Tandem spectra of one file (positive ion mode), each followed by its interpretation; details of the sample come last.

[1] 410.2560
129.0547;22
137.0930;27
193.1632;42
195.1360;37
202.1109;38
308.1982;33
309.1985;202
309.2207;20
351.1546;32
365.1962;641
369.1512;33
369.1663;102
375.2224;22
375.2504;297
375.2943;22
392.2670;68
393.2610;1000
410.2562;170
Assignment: No annotation. Retention time: 1218 s.

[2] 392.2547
149.0251;32
207.1156;68 (C16H15+ (loss of C5H19N3O4))
224.1430;35
291.1842;43 (C20H23N2+ (loss of CH11NO4))
308.1965;1000 (C16H26N3O3+ (loss of C5H8O))
374.2448;792 (C21H32N3O3+ (loss of H2O))
392.2561;993 (C21H34N3O4+ (precursor))
Assignment: Ion C21H34N3O4+, likely [M+H]+ of C21H33N3O4; structure open. Confidence 0.99. Retention time: 1220 s.
Candidates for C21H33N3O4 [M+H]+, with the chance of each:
- CC(C)(C)C(=O)Nc1cc(NC(=O)C(C)(C)C)c(O)c(NC(=O)C(C)(C)C)c1 (in silico): 0.04
- CC(C)CC(=O)Nc1cc(NC(=O)CC(C)C)c(O)c(NC(=O)CC(C)C)c1 (in silico): 0.04
- CCCCC(=O)Nc1cc(NC(=O)CCCC)c(O)c(NC(=O)CCCC)c1 (in silico): 0.03
- none of these: 0.89

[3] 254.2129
133.0641;78 (C9H9O+ (loss of C6H19NO))
135.1138;82
158.0623;84
159.1144;113
161.1342;242
163.1129;86
175.1487;292 (C13H19+ (loss of C2H9NO2))
176.0794;99
191.1786;155 (C14H23+ (loss of CH5NO2))
201.1652;376 (C15H21+ (loss of 2 H2O + NH3))
217.1479;99
218.2001;127
219.1736;1000 (C15H23O+ (loss of H2O + NH3))
225.8879;101
236.1101;149
236.1538;126
236.2053;103
237.1834;351 (C15H25O2+ (loss of NH3))
Assignment: Ion formula C15H28NO2+; adduct and structure open. Confidence 0.98. Retention time: 1230 s.

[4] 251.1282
120.0618;27
121.0281;85 (C7H5O2+ (loss of C7H14O2))
139.0384;259 (C7H7O3+ (loss of C7H12O))
149.0241;1000 (C8H5O3+ (loss of C6H14O))
177.0545;400 (C10H9O3+ (loss of C4H10O))
191.1765;104
191.1978;27
195.0648;34
195.1348;24
205.0822;99
217.1362;75
219.1563;48
219.1704;64
219.1858;25
223.1475;175
223.1680;31
233.1347;62
233.1902;43
Assignment: Ion C14H19O4+, likely [M+H]+ of C14H18O4; structure open. Confidence 0.93. Retention time: 1235 s.

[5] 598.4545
57.0367;209
59.0523;76
81.0724;30
99.0804;240 (C6H11O+)
101.0978;25
115.0761;165 (C6H11O2+)
117.0957;27
157.1229;1000 (C9H17O2+)
159.1338;41
175.1291;57
175.1409;65
215.1611;322
273.1959;41
289.1837;28
581.4257;99 (C30H61O10+ (loss of NH3))
581.4520;79
Assignment: Ion C30H64NO10+, likely [M+NH4]+ of C30H60O10; structure open. Confidence 0.96. Retention time: 1244 s.
Candidates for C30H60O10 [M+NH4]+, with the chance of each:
- C=CCOCC(C)OCC(C)OCC(C)OCC(C)OCC(C)OCC(C)OCC(C)OCC(C)OCC(C)O (in silico): 0.08
- C=CCOC(C)COC(C)COC(C)COC(C)COC(C)COC(C)COC(C)COC(C)COC(C)CO (in silico): 0.08
- none of these: 0.84

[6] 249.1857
118.0773;34
133.0642;21
161.0963;1000 (C11H13O+ (loss of C5H12O))
176.1198;203
249.1865;496 (C16H25O2+ (precursor))
Assignment: Ion formula C16H25O2+; adduct and structure open. Confidence 0.96. Retention time: 1247 s.

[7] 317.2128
159.1128;28
171.1124;26
171.1246;23
173.1263;21
211.1489;21
213.1608;20
225.1624;38
243.2057;58
253.1964;1000 (C19H25+ (loss of CH2O2 + H2O))
271.2051;573 (C19H27O+ (loss of CH2O2))
299.1979;135
299.2148;76
317.2168;72
Assignment: Ion formula C20H29O3+; adduct and structure open. Confidence 0.99. Retention time: 1250 s.

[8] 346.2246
55.0184;38
113.0600;1000 (C6H9O2+)
127.1081;23
141.0922;839 (C8H13O2+)
199.1243;101
329.1917;242
Assignment: Ion C17H32NO6+, likely [M+NH4]+ of C17H28O6; structure open. Confidence 0.98. Retention time: 1256 s.

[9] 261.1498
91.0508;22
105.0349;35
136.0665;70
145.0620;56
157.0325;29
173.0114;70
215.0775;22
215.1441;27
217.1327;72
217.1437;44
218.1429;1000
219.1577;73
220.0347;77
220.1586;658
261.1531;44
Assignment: Unknown. Retention time: 1257 s.

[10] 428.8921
75.0039;30
98.9839;398
119.0846;108 (C9H11+)
147.0654;27
207.0313;28
208.9528;1000 (C3H8Cl2O4P+)
318.9211;585
337.1800;36
341.0199;501
341.0538;37
341.1150;24
388.1729;52
428.8975;68
Assignment: Ion C9H16Cl6O4P+, likely [M+H]+ of C9H15Cl6O4P; structure open. Confidence 0.96. Retention time: 1284 s.
Candidates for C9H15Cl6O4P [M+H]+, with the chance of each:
- Tris(1,3-dichloro-2-propyl) phosphate, O=P(OC(CCl)CCl)(OC(CCl)CCl)OC(CCl)CCl: 0.11
- none of these: 0.89

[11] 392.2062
93.0677;27
99.0451;310 (C5H7O2+)
121.0618;79
149.0238;96 (C8H5O3+)
165.0923;275 (C10H13O2+)
175.0794;28
193.0889;58
237.1108;1000 (C13H17O4+ (loss of C8H13NO2))
281.1362;47
375.1740;176
375.2081;54
Assignment: Ion C21H30NO6+, likely [M+NH4]+ of C21H26O6; structure open. Confidence 0.97. Retention time: 1289 s.
Candidates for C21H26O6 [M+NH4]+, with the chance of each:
- O=C(CCOCCOc1ccccc1)OCCOCCOc1ccccc1 (in silico): 0.15
- none of these: 0.85

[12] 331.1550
73.0272;23
99.0445;1000 (C5H7O2+)
121.0653;73 (C8H9O+)
149.0565;107
175.0804;38
193.0884;303
237.1119;263 (C13H17O4+ (loss of C6H6O))
285.1779;48
313.2046;144
313.2271;39
Assignment: Ion formula C19H23O5+; adduct and structure open. This ion alone may not settle the call. Confidence 0.96. Retention time: 1291 s.

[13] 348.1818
99.0445;1000 (C5H7O2+)
121.0650;138 (C8H9O+)
149.0582;76
175.0793;49
193.0854;501 (C11H13O3+ (loss of C8H13NO2))
237.1123;974 (C13H17O4+ (loss of C6H9NO))
331.1535;795 (C19H23O5+ (loss of NH3))
Assignment: Ion C19H26NO5+, likely [M+NH4]+ of C19H22O5; structure open. Confidence 0.98. Retention time: 1291 s.
Candidates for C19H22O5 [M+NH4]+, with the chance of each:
- O=C(CCOCCOc1ccccc1)OCCOc1ccccc1 (in silico): 0.19
- none of these: 0.81

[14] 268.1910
136.0549;28
161.1000;39
163.0728;29
177.0897;172
195.1010;1000 (C11H15O3+ (loss of C4H11N))
219.1538;29
220.1434;96
221.1548;23
222.1577;106
226.9442;20
248.1861;43
250.1375;25
Assignment: Ion formula C15H26NO3+; adduct and structure open. Confidence 0.93. Retention time: 1293 s.
Candidates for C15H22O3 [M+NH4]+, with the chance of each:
- 3,5-Di-Tert-Butyl-4-Hydroxybenzoic Acid, CC(C)(C)c1cc(C(=O)O)cc(C(C)(C)C)c1O: 0.18
- none of these: 0.82

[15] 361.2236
111.0070;36 (C5H3O3+)
129.0172;377 (C5H5O4+)
139.0019;48
157.0162;49
163.0732;85
164.0730;44
185.0799;1000 (C9H13O4+ (loss of C9H20O3))
207.1134;25
252.8255;27
259.1507;170
259.1765;59
269.1520;28
273.1013;29
273.1872;32
318.0576;23
320.1065;23
343.2355;64
361.2256;152 (C18H33O7+ (precursor))
Assignment: Neutral formula C18H32O7 ([M+H]+); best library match Tributyl citrate, SMILES CCCCOC(=O)CC(O)(CC(=O)OCCCC)C(=O)OCCCC. Retention time: 1331 s.

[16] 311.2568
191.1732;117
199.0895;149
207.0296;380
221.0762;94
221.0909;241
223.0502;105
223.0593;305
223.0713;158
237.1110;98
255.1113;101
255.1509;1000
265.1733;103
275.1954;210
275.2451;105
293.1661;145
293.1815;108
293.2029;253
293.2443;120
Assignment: Not annotated. Retention time: 1333 s.

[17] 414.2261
60.0574;63
119.0850;1000 (C9H11+)
129.0551;106 (C6H9O3+)
133.0626;98
135.0809;198 (C9H11O+)
165.0915;49 (C10H13O2+)
199.1076;72
263.1317;373
271.1523;329 (C14H23O5+ (loss of C10H9N))
309.1973;60
311.3041;120
371.3811;66
396.1757;68
396.2389;51
397.1746;51
397.2032;203 (C24H29O5+ (loss of NH3))
397.2287;51
397.3058;153
Assignment: Ion formula C24H32NO5+; adduct and structure open. Confidence 0.99. Retention time: 1355 s.

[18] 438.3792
89.0602;110
113.1357;22
117.0894;39
133.0855;219
177.1110;128
177.1260;21
177.1682;28
239.1502;1000 (C10H23O6+ (loss of C13H29N))
351.1096;68
351.1342;253
369.1378;120
371.2469;30
421.3314;21
421.3730;203
Assignment: Ion C23H52NO6+, likely [M+NH4]+ of C23H48O6; structure open. Likely class: Organooxygen compounds. Confidence 0.94. Retention time: 1367 s.
Candidates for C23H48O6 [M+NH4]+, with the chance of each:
- 2-[2-[2-[2-(2-tridecoxyethoxy)ethoxy]ethoxy]ethoxy]ethanol, CCCCCCCCCCCCCOCCOCCOCCOCCOCCO: 0.11
- CCCCCCCCCCCC(C)OCCOCCOCCOCCOCCO (in silico): 0.09
- none of these: 0.80

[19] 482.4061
89.0631;75
133.0854;180
177.1130;170
195.1257;41
195.1421;30
221.1353;26
239.1494;22
283.1739;1000 (C12H27O7+ (loss of C13H29N))
351.1353;47
395.1769;61
408.2207;70
441.7948;218
465.3765;124 (C25H53O7+ (loss of NH3))
Assignment: Ion C25H56NO7+, likely [M+NH4]+ of C25H52O7; structure open. Confidence 0.91. Retention time: 1368 s.
Candidates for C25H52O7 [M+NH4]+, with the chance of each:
- CCCCCCCCCCCCCOCCOCCOCCOCCOCCOCCO: 0.22
- CCCCCCCCCCCC(C)OCCOCCOCCOCCOCCOCCO (in silico): 0.10
- none of these: 0.68

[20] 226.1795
81.0715;63
93.0718;40
95.0850;61 (C7H11+ (loss of C6H13NO2))
107.0841;48
131.0859;102 (C10H11+ (loss of C3H13NO2))
143.9590;102
149.1314;75 (C11H17+ (loss of C2H7NO2))
163.1487;155 (C12H19+ (loss of CH5NO2))
173.1316;556 (C13H17+ (loss of 2 H2O + NH3))
180.1787;41
184.8844;58
184.9633;43
184.9806;62
191.1432;308 (C13H19O+ (loss of H2O + NH3))
208.1667;231
209.1530;408 (C13H21O2+ (loss of NH3))
210.0306;71
226.1803;1000 (C13H24NO2+ (precursor))
Assignment: Ion formula C13H24NO2+; adduct and structure open. Confidence 1.00. Retention time: 1464 s.

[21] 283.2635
71.0862;81 (C5H11+)
97.1014;103 (C7H13+ (loss of C11H22O2))
125.0951;73 (C8H13O+ (loss of C10H22O))
135.1152;138
139.1105;94
149.1326;202 (C11H17+ (loss of C7H18O2))
153.1240;86
157.1189;71
163.1461;130
177.1624;146
181.1599;129 (C12H21O+ (loss of C6H14O))
191.1774;169
195.1753;116 (C13H23O+ (loss of C5H12O))
209.1891;77 (C14H25O+ (loss of C4H10O))
227.2010;112 (C14H27O2+ (loss of C4H8))
247.2415;976 (C18H31+ (loss of 2 H2O))
265.2525;1000 (C18H33O+ (loss of H2O))
283.2638;505 (C18H35O2+ (precursor))
Assignment: Ion formula C18H35O2+; adduct and structure open. Confidence 1.00. Retention time: 1480 s.

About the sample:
Source: Aspergillus sydowii
Instrument: TripleTOF 5600
Sample metadata: strain: EXF-12860; material: culture supernatant; method: TripleTOF 5600+ positive, Phenyl-Hexyl nanoLC; time: 4 days; treatment: 1 M NaCl (optimal)
Title: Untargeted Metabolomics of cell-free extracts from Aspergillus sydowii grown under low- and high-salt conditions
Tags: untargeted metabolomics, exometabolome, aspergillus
